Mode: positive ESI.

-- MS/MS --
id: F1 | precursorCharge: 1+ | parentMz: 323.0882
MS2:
[261.0878,160] C13H13N2O4+ loss of CH2O3
[260.0947,110]
[259.0720,178] C13H11N2O4+ loss of CH2O2 + H2O
[217.1185,98]
[174.0555,122] C10H8NO2+
[173.0716,423] C10H9N2O+
[159.0638,156]
[158.0605,1000] C10H8NO+
[150.0779,170]
[146.0605,193] C9H8NO+
[136.0761,193] C8H10NO+
[130.0656,252] C9H8N+
[107.0498,351] C7H7O+
[70.0660,195] C4H8N+
Call: Tentative composition C14H15N2O7+. Confidence 0.65. Elutes at 131 s.

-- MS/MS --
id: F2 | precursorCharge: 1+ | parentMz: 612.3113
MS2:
[612.3120,872] precursor
[335.1472,62]
[266.1253,76]
[248.1148,182]
[195.0882,414]
[167.0932,150]
[150.0669,58] C7H8N3O+
[147.0768,93] C5H11N2O3+
[130.0504,56] C5H8NO3+
[122.0718,84] C6H8N3+
[111.0751,46]
[110.0718,1000] C5H8N3+
[86.0972,109] C5H12N+
[83.0611,56] C4H7N2+
Call: Likely formula C25H41N9O9 ([M+H]+, ion C25H42N9O9+). Likely class: Polypeptides. Confidence 0.99. Elutes at 133 s.

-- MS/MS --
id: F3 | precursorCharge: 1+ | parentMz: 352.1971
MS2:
[352.1977,595] precursor
[334.1890,52]
[191.1479,128]
[190.1444,1000] C9H20NO3+
[172.1338,98] C9H18NO2+
[130.1232,644] C7H16NO+
[112.1127,311] C7H14N+
[107.0499,60] C7H7O+
[97.0292,91] C5H5O2+
[85.0292,222] C4H5O2+
[84.0816,88] C5H10N+
[72.0816,98] C4H10N+
[70.0661,95] C4H8N+
[69.0344,75] C4H5O+
Call: The ion is C15H30NO8+. Confidence 0.98. Elutes at 145 s.

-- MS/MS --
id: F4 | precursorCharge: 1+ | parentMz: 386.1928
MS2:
[369.1674,1000] C17H25N2O7+ loss of NH3
[351.1563,434] C17H23N2O6+ loss of H2O + NH3
[333.1455,470] C17H21N2O5+ loss of 2 H2O + NH3
[303.1347,947] C16H19N2O4+ loss of CH9NO3
[178.0870,239] C10H12NO2+
[160.0974,416] C7H14NO3+
[154.0869,287] C8H12NO2+
[136.1127,446] C9H14N+
[134.0970,607] C9H12N+
[100.0764,861] C5H10NO+
[84.0816,438] C5H10N+
[81.0343,200] C5H5O+
[80.0503,376] C5H6N+
[70.0661,582] C4H8N+
Call: Tentative composition C17H28N3O7+. Confidence 0.79. Elutes at 148 s.

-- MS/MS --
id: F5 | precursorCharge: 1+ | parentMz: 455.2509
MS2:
[455.2529,395] precursor
[342.1674,150] C15H24N3O6+
[245.1141,507] C10H17N2O5+
[244.1659,180] C11H22N3O3+
[211.1452,146] C11H19N2O2+
[183.1495,121] C10H19N2O+
[147.1132,67] C6H15N2O2+
[132.0659,133] C5H10NO3+
[98.0609,86] C5H8NO+
[86.0972,330] C5H12N+
[86.0609,253] C4H8NO+
[84.0815,109] C5H10N+
[72.0814,63] C4H10N+
[70.0660,1000] C4H8N+
Call: Likely formula C21H34N4O7 ([M+H]+, ion C21H35N4O7+). Confidence 1.00. Elutes at 148 s.

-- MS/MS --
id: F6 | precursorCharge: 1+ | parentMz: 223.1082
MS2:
[223.1089,264] precursor
[206.1017,128]
[206.0818,90] C11H12NO3+ loss of NH3
[205.0978,586] C11H13N2O2+ loss of H2O
[178.0868,1000] C10H12NO2+ loss of CH3NO
[165.0552,179] C9H9O3+ loss of C2H6N2
[164.0710,99] C9H10NO2+ loss of C2H5NO
[160.1000,102] C10H12N2+•
[150.0919,79] C9H12NO+ loss of C2H3NO2
[132.0813,814] C9H10N+ loss of C2H5NO3
[121.0654,221] C8H9O+
[107.0498,126] C7H7O+
[105.0706,91] C8H9+
[93.0706,193] C7H9+
Call: Likely formula C11H14N2O3 ([M+H]+, ion C11H15N2O3+). Confidence 0.78. Elutes at 134 s.

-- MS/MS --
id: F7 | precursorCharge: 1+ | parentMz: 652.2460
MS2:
[635.2344,121]
[634.2380,291] C27H40NO16+ loss of H2O
[311.1331,192]
[310.1292,1000] C15H20NO6+
[292.1187,278] C15H18NO5+
[264.1232,250]
[244.0981,85] C14H14NO3+
[166.0869,201] C9H12NO2+
[132.0813,275] C9H10N+
[127.0396,167] C6H7O3+
[120.0813,287] C8H10N+
[97.0290,167] C5H5O2+
[85.0292,446] C4H5O2+
[69.0343,90] C4H5O+
Call: Likely formula C27H41NO17 ([M+H]+, ion C27H42NO17+). Confidence 0.99. Elutes at 147 s.

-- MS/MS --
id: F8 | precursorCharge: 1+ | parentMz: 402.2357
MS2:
[402.2360,216] precursor
[232.1291,291]
[219.0978,251] C8H15N2O5+
[187.0609,260] C8H11O5+
[171.1134,276] C8H15N2O2+
[147.0767,255] C5H11N2O3+
[143.1183,243] C7H15N2O+
[133.0612,269] C4H9N2O3+
[130.0502,188] C5H8NO3+
[129.1028,221] C6H13N2O+
[86.0972,947] C5H12N+
[85.0293,236] C4H5O2+
[84.0815,213] C5H10N+
[72.0816,1000] C4H10N+
Call: Likely formula C17H31N5O6 ([M+H]+, ion C17H32N5O6+). Confidence 0.98. Elutes at 141 s.

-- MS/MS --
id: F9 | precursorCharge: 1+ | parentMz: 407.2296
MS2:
[407.2310,839] precursor
[310.1769,181] C15H24N3O4+ loss of C5H7NO
[214.1278,61]
[213.1240,673] C10H17N2O3+
[195.1137,143] C10H15N2O2+
[182.0801,126] C7H10N4O2+•
[167.1186,74] C9H15N2O+
[137.0603,55] C8H9O2+
[126.0556,386] C6H8NO2+
[116.0712,192] C5H10NO2+
[98.0608,557] C5H8NO+
[84.0815,58] C5H10N+
[71.0692,48]
[70.0660,1000] C4H8N+
Call: Likely formula C20H30N4O5 ([M+H]+, ion C20H31N4O5+). Confidence 0.97. Elutes at 147 s.
Ranked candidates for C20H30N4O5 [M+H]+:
O=C(O)C1CCCN1C(=O)C1CCCN1C(=O)C1CCCN1C(=O)C1CCCN1 (in silico) (0.22)
O=C(OC(=O)C1CCCN1C(=O)C1CCCN1)C1CCCN1C(=O)C1CCCN1 (0.03)
none of these (0.75)

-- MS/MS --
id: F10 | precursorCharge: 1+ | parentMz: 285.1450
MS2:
[285.1467,757] precursor
[267.1345,484] C13H19N2O4+ loss of H2O
[250.0717,715]
[232.0608,340]
[225.0877,481] C10H13N2O4+ loss of C3H8O
[222.0762,322]
[215.1394,456] C10H19N2O3+ loss of C3H2O2
[208.0613,802] C10H10NO4+ loss of C3H11NO
[182.0816,252] C9H12NO3+
[180.0662,570] C9H10NO3+
[121.0653,324] C8H9O+
[120.0812,258] C8H10N+
[107.0498,705] C7H7O+
[70.0660,1000] C4H8N+
Call: The ion is C13H21N2O5+. Confidence 0.98. Elutes at 144 s.

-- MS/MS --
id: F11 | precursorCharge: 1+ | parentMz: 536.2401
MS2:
[536.2415,1000] precursor
[371.1929,133] C20H27N4OS+
[352.1176,234]
[277.0857,132]
[213.0878,351] C9H13N2O4+
[185.1287,209] C9H17N2O2+
[166.0538,752] C5H12NO3S+
[157.1341,195] C8H17N2O+
[149.0273,130] C5H9O3S+
[102.0558,181] C4H8NO2+
[86.0972,715] C5H12N+
[84.0452,146] C4H6NO+
[75.0271,144]
[74.0245,305] C2H4NO2+
Call: Likely formula C21H37N5O9S ([M+H]+, ion C21H38N5O9S+). Likely class: Polypeptides. Confidence 0.95. Elutes at 132 s.

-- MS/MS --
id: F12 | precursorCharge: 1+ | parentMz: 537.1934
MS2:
[519.1791,136]
[292.1037,316] C11H18NO8+
[289.1302,62] C13H21O7+
[274.0938,324] C11H16NO7+
[256.0826,253] C11H14NO6+
[246.0980,266] C10H16NO6+
[214.0712,172] C9H12NO5+
[168.0661,362] C8H10NO3+
[138.0555,573] C7H8NO2+
[126.0556,1000] C6H8NO2+
[124.0397,123] C6H6NO2+
[98.0608,140] C5H8NO+
[96.0451,231] C5H6NO+
[84.0451,304] C4H6NO+
Call: The ion is C21H33N2O14+. Likely class: Organooxygen compounds. Confidence 0.95. Elutes at 148 s.

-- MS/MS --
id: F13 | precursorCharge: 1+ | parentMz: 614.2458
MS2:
[231.0977,32]
[200.1401,48] C9H18N3O2+
[185.1286,38]
[167.0907,86]
[166.0867,743] C9H12NO2+
[149.0599,31]
[129.1029,275] C6H13N2O+
[121.0846,72]
[120.0813,1000] C8H10N+
[110.0717,46] C5H8N3+
[107.0496,39]
[86.0973,54] C5H12N+
[84.0817,89] C5H10N+
[70.0658,47] C4H8N+
Call: Formula only (level 4): C28H30F3N9O4, [M+H]+. Elutes at 141 s.

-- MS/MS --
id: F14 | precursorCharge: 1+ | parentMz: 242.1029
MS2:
[242.1013,164] precursor
[198.1606,241]
[175.1195,453]
[158.0929,350]
[138.0554,113] C7H8NO2+
[130.0980,267]
[128.1188,204]
[116.0712,779] C5H10NO2+
[115.0872,138]
[112.0876,124]
[72.0817,111] C4H10N+
[70.0660,1000] C4H8N+
[69.0707,466] C5H9+
[60.0566,498]
Call: The ion is C11H16NO5+. Likely class: Carboxylic acids and derivatives. Confidence 0.94. Elutes at 151 s.

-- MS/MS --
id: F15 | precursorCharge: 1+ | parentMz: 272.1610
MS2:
[255.1343,275] C12H19N2O4+ loss of NH3
[254.1018,253]
[227.1033,827] C10H15N2O4+ loss of C2H7N
[155.0820,243] C7H11N2O2+
[132.0117,193]
[127.0869,375] C6H11N2O+
[116.0713,983] C5H10NO2+
[112.0762,208] C6H10NO+
[111.0445,195] C6H7O2+
[98.0606,200] C5H8NO+
[86.0973,316] C5H12N+
[84.0816,627] C5H10N+
[84.0451,496] C4H6NO+
[70.0660,1000] C4H8N+
Call: The ion is C12H22N3O4+. Confidence 0.97. Elutes at 146 s.

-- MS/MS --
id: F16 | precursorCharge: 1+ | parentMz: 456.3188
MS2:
[456.3187,999] precursor
[245.1694,95]
[244.1664,609] C11H22N3O3+
[226.1557,102] C11H20N3O2+
[185.1655,143] C10H21N2O+
[147.1131,289] C6H15N2O2+
[130.0869,161] C6H12NO2+
[129.1028,269] C6H13N2O+
[110.0719,63] C5H8N3+
[86.0972,619] C5H12N+
[84.0816,318] C5H10N+
[72.0817,137] C4H10N+
[71.0694,94]
[70.0660,1000] C4H8N+
Call: The ion is C22H42N5O5+. Likely class: Polypeptides. Confidence 1.00. Elutes at 144 s.

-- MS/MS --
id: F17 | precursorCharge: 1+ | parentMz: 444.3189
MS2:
[444.3198,907] precursor
[246.1822,155] C11H24N3O3+
[199.1446,223] C10H19N2O2+
[171.1496,381] C9H19N2O+
[147.1133,308] C6H15N2O2+
[137.0601,256] C8H9O2+
[130.0867,180] C6H12NO2+
[129.1028,304] C6H13N2O+
[127.0395,94] C6H7O3+
[97.0292,80] C5H5O2+
[86.0971,126] C5H12N+
[85.0292,126] C4H5O2+
[84.0816,262] C5H10N+
[72.0816,1000] C4H10N+
Call: Likely formula C21H41N5O5 ([M+H]+, ion C21H42N5O5+). Likely class: Polypeptides. Confidence 0.99. Elutes at 132 s.
Ranked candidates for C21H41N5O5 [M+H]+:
CC(C)C(N)C(=O)NC(C(=O)NC(C(=O)NC(CCCCN)C(=O)O)C(C)C)C(C)C (in silico) (0.10)
none of these (0.90)

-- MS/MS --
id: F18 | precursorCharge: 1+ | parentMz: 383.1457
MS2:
[277.1042,381] C10H17N2O7+
[259.0934,809] C10H15N2O6+
[241.0823,258] C10H13N2O5+
[205.0717,238] C8H13O6+
[187.0608,246] C8H11O5+
[148.0609,247] C5H10NO4+
[130.0504,415] C5H8NO3+
[127.0395,117] C6H7O3+
[109.0290,129] C6H5O2+
[107.0498,999] C7H7O+
[102.0556,172] C4H8NO2+
[97.0292,88] C5H5O2+
[85.0291,129] C4H5O2+
[84.0451,1000] C4H6NO+
Call: Likely formula C17H22N2O8 ([M+H]+, ion C17H23N2O8+). Likely class: Carboxylic acids and derivatives. Confidence 0.94. Elutes at 143 s.

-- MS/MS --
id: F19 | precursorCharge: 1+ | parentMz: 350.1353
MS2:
[333.0717,30]
[267.1339,26]
[244.0932,73] C9H14N3O5+
[218.0930,115] C11H12N3O2+
[113.0547,50]
[112.0511,1000] C4H6N3O+
[107.0498,100] C7H7O+
Call: Likely formula C16H19N3O6 ([M+H]+, ion C16H20N3O6+). Likely class: Pyrimidine nucleosides. Confidence 0.97. Elutes at 131 s.
Ranked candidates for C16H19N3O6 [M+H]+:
O=c1nc(NCc2ccccc2O)ccn1C1OC(CO)C(O)C1O (in silico) (0.18)
none of these (0.82)

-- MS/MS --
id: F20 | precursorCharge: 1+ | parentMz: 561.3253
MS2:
[561.3268,1000] precursor
[316.1530,72]
[246.1835,106]
[201.1244,92] C9H17N2O3+
[187.1084,330] C8H15N2O3+
[159.1134,726] C7H15N2O2+
[147.1134,217] C6H15N2O2+
[130.0869,190] C6H12NO2+
[129.1030,198] C6H13N2O+
[114.0922,66] C6H12NO+
[102.0556,121] C4H8NO2+
[87.0562,63] C3H7N2O+
[84.0816,263] C5H10N+
[72.0817,320] C4H10N+
Call: Likely formula C24H44N6O9 ([M+H]+, ion C24H45N6O9+). Likely class: Carboxylic acids and derivatives. Confidence 1.00. Elutes at 139 s.
Ranked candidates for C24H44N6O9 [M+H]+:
CC(C)C(NC(=O)C(N)CO)C(=O)NC(CCC(=O)O)C(=O)NC(C(=O)NC(CCCCN)C(=O)O)C(C)C (in silico) (0.11)
none of these (0.89)

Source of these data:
Species: Cyrtopodium glutiniferum
Mass spectrometer: Q Exactive Plus
Preparation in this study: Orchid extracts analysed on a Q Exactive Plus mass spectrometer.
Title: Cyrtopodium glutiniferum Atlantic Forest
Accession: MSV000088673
